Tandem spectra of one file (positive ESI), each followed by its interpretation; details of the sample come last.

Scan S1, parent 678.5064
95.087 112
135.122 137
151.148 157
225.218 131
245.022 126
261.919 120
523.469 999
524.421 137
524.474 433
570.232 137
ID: Ion formula C36H73NO8P+; adduct and structure open. Class: Glycerophospholipids. Observed at 380 s.
Fragment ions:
- m/z 151.148 C11H19+
- m/z 523.469 C33H63O4+

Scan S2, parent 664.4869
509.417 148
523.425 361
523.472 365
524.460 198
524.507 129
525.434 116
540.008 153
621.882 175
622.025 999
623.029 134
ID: PE 30:0, C35H70NO8P, [M+H]+; phosphatidylethanolamine by its class-specific fragments. Observed at 383 s.
Fragment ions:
- m/z 509.417 C31H57O5+
- m/z 523.425 C32H60O3P+
- m/z 523.472 C33H63O4+

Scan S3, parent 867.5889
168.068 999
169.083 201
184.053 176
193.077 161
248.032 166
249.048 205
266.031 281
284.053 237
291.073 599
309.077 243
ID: No confident match or formula. Observed at 391 s.

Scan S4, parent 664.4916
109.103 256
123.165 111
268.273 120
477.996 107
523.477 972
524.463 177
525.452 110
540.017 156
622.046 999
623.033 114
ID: Lipid: PE 30:0 (C35H70NO8P, [M+H]+). Observed at 392 s.
Fragment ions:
- m/z 525.452 C32H61O5+

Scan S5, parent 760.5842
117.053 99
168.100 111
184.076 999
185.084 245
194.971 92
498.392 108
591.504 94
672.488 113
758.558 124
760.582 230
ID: Ion formula C42H83NO8P+; adduct and structure open. Class: Glycerophospholipids. Observed at 468 s.
Fragment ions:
- m/z 184.076 C12H10NO+
- m/z 498.392 C25H57NO6P+
- m/z 760.582 precursor

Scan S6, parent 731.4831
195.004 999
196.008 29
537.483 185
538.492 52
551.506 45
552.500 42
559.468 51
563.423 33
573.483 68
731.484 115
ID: Ion C37H73NaO10P+, likely [M+Na]+ of C37H73O10P; structure open. Observed at 728 s.
Fragment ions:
- m/z 551.506 C35H67O4+
- m/z 573.483 C35H66NaO4+
- m/z 731.484 precursor

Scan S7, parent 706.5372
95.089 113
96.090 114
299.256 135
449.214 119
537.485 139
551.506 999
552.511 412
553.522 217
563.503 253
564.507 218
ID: Ion formula C38H77NO8P+; adduct and structure open. Observed at 731 s.
Fragment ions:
- m/z 299.256 C18H35O3+
- m/z 537.485 C34H65O4+
- m/z 551.506 C35H67O4+
- m/z 553.522 C35H69O4+
- m/z 563.503 C36H67O4+
- m/z 564.507 C32H71NO4P+

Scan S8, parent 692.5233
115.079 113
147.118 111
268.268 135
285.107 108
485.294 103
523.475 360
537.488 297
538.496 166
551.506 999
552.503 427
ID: Lipid: PE 32:0 (C37H74NO8P, [M+H]+). Observed at 732 s.
Fragment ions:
- m/z 537.488 C34H65O4+
- m/z 551.506 C35H67O4+

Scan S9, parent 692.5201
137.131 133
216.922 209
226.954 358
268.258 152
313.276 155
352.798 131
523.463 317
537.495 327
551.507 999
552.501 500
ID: [M+H]+ of PE 32:0, C37H74NO8P (rule-based lipid annotation). Observed at 733 s.
Fragment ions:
- m/z 137.131 C10H17+
- m/z 551.507 C35H67O4+
- m/z 552.501 C34H66NO4+

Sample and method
Acquired on: maXis
Study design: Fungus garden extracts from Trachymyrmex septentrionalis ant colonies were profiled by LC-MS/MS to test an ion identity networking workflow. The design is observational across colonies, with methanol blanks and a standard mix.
This injection: run type: blank; method: reverse phase C18, ESI positive, maXis Q-TOF
Dataset: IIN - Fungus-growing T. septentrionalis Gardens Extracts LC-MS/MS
Keywords: Trachymyrmex septentrionalis, Fungus-growing ants
